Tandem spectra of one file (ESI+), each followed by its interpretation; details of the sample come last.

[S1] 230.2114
(84.960, 18) / (85.065, 4) [C5H9O+ (C8H19NO lost)] / (86.097, 7) [C5H12N+ (C8H16O2 lost)] / (90.091, 29) [C4H12NO+ (C9H16O lost)] / (102.970, 4) / (116.071, 4) [C5H10NO2+ (C8H18 lost)] / (130.123, 50) [C7H16NO+ (C6H12O lost)] / (157.017, 4) / (175.028, 5) / (185.012, 5) / (191.941, 4) / (192.911, 11) / (203.023, 16) / (203.934, 4) / (210.921, 6) / (212.939, 4) / (221.033, 3) / (230.212, 100) [C13H28NO2+ precursor]
Interpretation: Ion C13H28NO2+, likely [M+H]+ of C13H27NO2; structure open. Confidence 0.94. RT = 0.9 min

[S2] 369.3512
(67.055, 14) [C5H7+] / (81.070, 32) [C6H9+] / (83.086, 17) [C6H11+] / (95.086, 45) [C7H11+] / (97.101, 14) [C7H13+] / (107.086, 19) [C8H11+] / (109.101, 49) [C8H13+] / (121.101, 15) [C9H13+] / (123.117, 21) [C9H15+] / (133.101, 15) [C10H13+] / (135.117, 52) [C10H15+] / (147.117, 69) [C11H15+] / (149.133, 15) [C11H17+] / (161.133, 52) [C12H17+] / (175.149, 24) [C13H19+ (C14H26 lost)] / (203.179, 17) [C15H23+ (C12H22 lost)] / (215.180, 15) [C16H23+ (C11H22 lost)] / (369.352, 100) [C27H45+ precursor]
Interpretation: Ion formula C27H45+; adduct and structure open. Likely class: Steroids and steroid derivatives. Confidence 1.00. RT = 1.0 min

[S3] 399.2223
(55.055, 7) [C4H7+] / (57.070, 20) [C4H9+] / (71.086, 9) [C5H11+] / (72.081, 5) / (73.029, 100) [C3H5O2+] / (89.060, 85) [C4H9O2+] / (133.086, 40) [C6H13O3+] / (140.031, 5) / (147.065, 7) [C6H11O4+] / (177.113, 10) [C8H17O4+] / (320.893, 5) / (330.854, 9) / (342.370, 6) / (348.863, 7) / (375.854, 7) / (380.868, 11)
Interpretation: Ion C17H35O10+, likely [M+H]+ of C17H34O10; structure open. Confidence 0.90. RT = 1.4 min.
Structure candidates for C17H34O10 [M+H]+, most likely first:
- O=COCCOCCOCCOCCOCCOCCOCCOCCO (in silico): 0.17
- O=C(O)CCOCCOCCOCCOCCOCCOCCOCCO: 0.15
- not listed: 0.68

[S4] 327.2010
(89.060, 100) [C4H9O2+ (*CCOCCO)] / (133.086, 56) [C6H13O3+ (*CCOCCOCCO)] / (177.112, 11) [C8H17O4+ (*CCOCCOCCOCCO)] / (226.915, 7) / (263.905, 10) / (283.174, 11) [C12H27O7+ (C2H4O lost)] / (298.937, 10) / (327.203, 5) [C14H31O8+ precursor]
Interpretation: C14H30O8, seen as [M+H]+; assigned to heptaethylene glycol, OCCOCCOCCOCCOCCOCCOCCO. Confidence 0.96. RT = 1.5 min.
Structure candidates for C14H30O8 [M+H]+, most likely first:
- heptaethylene glycol, OCCOCCOCCOCCOCCOCCOCCO: 0.96
- not listed: 0.04

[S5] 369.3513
(69.070, 21) [C5H9+] / (81.070, 52) [C6H9+] / (83.086, 25) [C6H11+] / (95.086, 60) [C7H11+] / (97.101, 19) [C7H13+] / (105.070, 20) [C8H9+] / (107.086, 26) [C8H11+] / (109.101, 61) [C8H13+] / (121.101, 11) [C9H13+] / (123.117, 27) [C9H15+] / (133.101, 25) [C10H13+] / (135.117, 61) [C10H15+] / (147.117, 82) [C11H15+] / (149.133, 29) [C11H17+] / (161.133, 64) [C12H17+] / (163.148, 12) [C12H19+] / (175.148, 23) [C13H19+ (C14H26 lost)] / (369.352, 100) [C27H45+ precursor]
Interpretation: Ion formula C27H45+; adduct and structure open. Likely class: Steroids and steroid derivatives. Confidence 1.00. RT = 1.6 min

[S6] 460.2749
(73.029, 26) [C3H5O2+] / (89.060, 100) [C4H9O2+] / (132.827, 4) / (133.086, 62) [C6H13O3+] / (177.112, 6) [C8H17O4+] / (185.138, 4) / (424.881, 5)
Interpretation: Ion C19H42NO11+, likely [M+NH4]+ of C19H38O11; structure open. Confidence 0.94. RT = 1.7 min.
Structure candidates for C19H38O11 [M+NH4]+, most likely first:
- O=COCCOCCOCCOCCOCCOCCOCCOCCOCCO (in silico): 0.21
- not listed: 0.79

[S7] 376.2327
(62.060, 5) [C2H8NO+] / (81.070, 5) [C6H9+] / (102.091, 100) [C5H12NO+] / (123.117, 16) [C9H15+] / (347.857, 4) / (376.233, 32) [C18H34NO7+ precursor]
Interpretation: Ion formula probably C18H34NO7+. Confidence 0.58. RT = 1.8 min

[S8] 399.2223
(57.070, 11) [C4H9+] / (66.936, 5) / (71.086, 11) [C5H11+] / (73.029, 100) [C3H5O2+] / (85.101, 9) [C6H13+] / (89.060, 92) [C4H9O2+] / (101.060, 7) [C5H9O2+] / (101.096, 5) [C6H13O+] / (111.044, 6) [C6H7O2+] / (129.055, 7) [C6H9O3+] / (133.086, 61) [C6H13O3+] / (147.065, 11) [C6H11O4+] / (177.111, 6) / (195.124, 5) / (199.072, 8) / (341.873, 8) / (342.368, 7) / (380.866, 12)
Interpretation: Ion C17H35O10+, likely [M+H]+ of C17H34O10; structure open. Confidence 0.90. RT = 1.9 min.
Structure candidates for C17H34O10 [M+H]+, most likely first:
- O=COCCOCCOCCOCCOCCOCCOCCOCCO (in silico): 0.17
- O=C(O)CCOCCOCCOCCOCCOCCOCCOCCO: 0.15
- not listed: 0.68

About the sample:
MS platform: Q Exactive
Study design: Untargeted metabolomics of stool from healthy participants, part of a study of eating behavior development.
Method: C18 RP-UHPLC, Q Exactive, positive mode
Run type: blank
Study: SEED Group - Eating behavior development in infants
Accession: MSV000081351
